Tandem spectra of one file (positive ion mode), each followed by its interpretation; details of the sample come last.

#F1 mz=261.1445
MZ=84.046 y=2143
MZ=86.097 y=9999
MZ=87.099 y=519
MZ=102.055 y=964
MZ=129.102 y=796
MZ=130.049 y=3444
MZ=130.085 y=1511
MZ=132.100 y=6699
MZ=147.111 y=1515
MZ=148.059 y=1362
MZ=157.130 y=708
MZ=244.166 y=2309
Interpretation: C11H21N2O5+; most likely C11H20N2O5 as [M+H]+. No structure assigned. Likely class: Carboxylic acids and derivatives. Elutes at 0.4 min.
Possible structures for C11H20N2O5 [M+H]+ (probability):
- gamma-Glutamylleucine, CC(C)CC(NC(=O)CCC(N)C(=O)O)C(=O)O (22%)
- gamma-Glu-Ile, CCC(C)C(NC(=O)CCC(N)C(=O)O)C(=O)O (9%)
- 2-[[(4S)-4-amino-4-carboxybutanoyl]amino]hexanoic acid, CCCCC(NC(=O)CCC(N)C(=O)O)C(=O)O (5%)
- Glu-Leu, CC(C)CC(NC(=O)C(N)CCC(=O)O)C(=O)O (4%)
- not listed (60%)
Assigned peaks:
- 148.059 C5H10NO4+
- 147.111 C6H15N2O2+
- 132.100 C6H14NO2+
- 130.085 C6H12NO2+
- 130.049 C5H8NO3+
- 129.102 C6H13N2O+
- 102.055 C4H8NO2+
- 86.097 C5H12N+

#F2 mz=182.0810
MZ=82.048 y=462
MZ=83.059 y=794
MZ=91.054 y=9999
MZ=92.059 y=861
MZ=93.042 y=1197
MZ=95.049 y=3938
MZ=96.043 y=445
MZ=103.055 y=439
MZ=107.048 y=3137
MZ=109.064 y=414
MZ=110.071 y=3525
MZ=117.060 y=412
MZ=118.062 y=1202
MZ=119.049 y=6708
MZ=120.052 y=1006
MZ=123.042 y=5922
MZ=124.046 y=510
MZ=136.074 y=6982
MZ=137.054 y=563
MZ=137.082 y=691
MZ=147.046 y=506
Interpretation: Tentative: Tyrosine (C9H11NO3, [M+H]+), NC(Cc1ccc(O)cc1)C(=O)O, or a close isomer. (Organic acids and derivatives / Carboxylic acids and derivatives). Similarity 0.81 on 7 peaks. Elutes at 0.4 min.
Assigned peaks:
- 136.074 C8H10NO+ loss of CH2O2
- 123.042 C7H7O2+ loss of C2H5NO
- 119.049 C8H7O+ loss of CH5NO2
- 107.048 C7H7O+ loss of C2H5NO2
- 95.049 C6H7O+ loss of C3H5NO2
- 91.054 C7H7+ loss of C2H5NO3

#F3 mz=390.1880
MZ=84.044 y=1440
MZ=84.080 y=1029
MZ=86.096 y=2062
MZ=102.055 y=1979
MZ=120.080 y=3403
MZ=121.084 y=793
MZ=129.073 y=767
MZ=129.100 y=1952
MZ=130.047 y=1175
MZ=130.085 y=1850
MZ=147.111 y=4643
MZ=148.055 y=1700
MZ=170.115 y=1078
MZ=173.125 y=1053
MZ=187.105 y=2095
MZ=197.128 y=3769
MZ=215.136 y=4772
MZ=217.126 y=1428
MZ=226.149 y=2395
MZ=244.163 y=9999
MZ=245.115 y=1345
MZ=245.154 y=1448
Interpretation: C16H28N3O8+; most likely C16H27N3O8 as [M+H]+. No structure assigned. Elutes at 0.6 min.
Assigned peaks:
- 245.115 C15H17O3+
- 244.163 C11H22N3O3+
- 215.136 C10H19N2O3+
- 197.128 C10H17N2O2+
- 187.105 C8H15N2O3+
- 147.111 C6H15N2O2+
- 130.085 C6H12NO2+
- 129.100 C6H13N2O+
- 120.080 C8H10N+
- 102.055 C4H8NO2+
- 86.096 C5H12N+
- 84.080 C5H10N+
- 84.044 C4H6NO+

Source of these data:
Sample origin: Staphylococcus aureus
Mass spectrometer: impact
Study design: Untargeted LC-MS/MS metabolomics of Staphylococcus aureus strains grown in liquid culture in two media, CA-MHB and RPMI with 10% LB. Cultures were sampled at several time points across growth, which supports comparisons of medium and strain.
Run details: strain: TCH1516; time: 3.0 h; method: positive polarity, MS2; medium: CA-MHB
Data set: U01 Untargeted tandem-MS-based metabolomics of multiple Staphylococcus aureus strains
